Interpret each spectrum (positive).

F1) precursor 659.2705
(344.106,5),
(343.103,35) "C15H19O9+",
(325.097,3),
(299.167,3),
(281.154,9) "C19H21O2+",
(199.059,9) "C9H11O5+",
(187.110,3),
(182.051,10),
(181.048,100) "C9H9O4+",
(107.046,6)
Assignment: Composition C34H43O13+; not identified further. RT = 182 s

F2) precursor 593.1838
(593.186,100) "C26H34NaO14+ precursor",
(591.261,7),
(535.060,6),
(504.681,5),
(475.096,5),
(425.147,5),
(365.141,16),
(338.115,6),
(337.103,20) "C18H18NaO5+",
(308.373,6),
(283.151,19),
(281.138,10) "C15H21O5+",
(269.103,5) "C13H17O6+",
(265.138,5) "C13H22NaO4+"
Assignment: Ion C26H34NaO14+, likely [M+Na]+ of C26H34O14; structure open. Class: Tannins. Another ion of the same compound would help confirm this. RT = 149 s

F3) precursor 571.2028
(365.139,4) "C15H25O10+",
(343.102,19) "C15H19O9+",
(337.105,13),
(326.096,6),
(325.130,4) "C16H21O7+",
(319.121,4) "C10H23O11+",
(253.108,10) "C13H17O5+",
(229.116,4),
(211.101,5),
(199.060,11) "C9H11O5+",
(182.051,16),
(181.048,100) "C9H9O4+",
(167.067,4),
(145.055,4)
Assignment: Ion C26H35O14+, likely [M+H]+ of C26H34O14; structure open. Class: Tannins. RT = 149 s

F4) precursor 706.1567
(706.147,38) "C33H31BrF2N7O4+ precursor",
(593.987,7),
(487.840,7),
(409.728,6),
(378.666,6),
(366.138,18),
(365.137,100),
(325.212,7),
(302.204,6),
(283.261,9),
(177.104,6) "C7H14FN2O2+",
(175.127,20) "C10H17F2+",
(166.128,6),
(108.083,6) "C4H11FNO+"
Assignment: Best formula C33H30BrF2N7O4 as [M+H]+; not identified further. RT = 406 s

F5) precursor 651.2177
(338.109,14),
(337.105,100),
(325.109,6),
(163.058,13) "C6H11O5+",
(91.033,3)
Assignment: Composition C36H36NaO10+; not identified further. RT = 17 s

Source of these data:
Organism or sample type: Homo sapiens
MS platform: maXis
Material: skin
Clinical group: healthy
Data set: DrugMetabolism
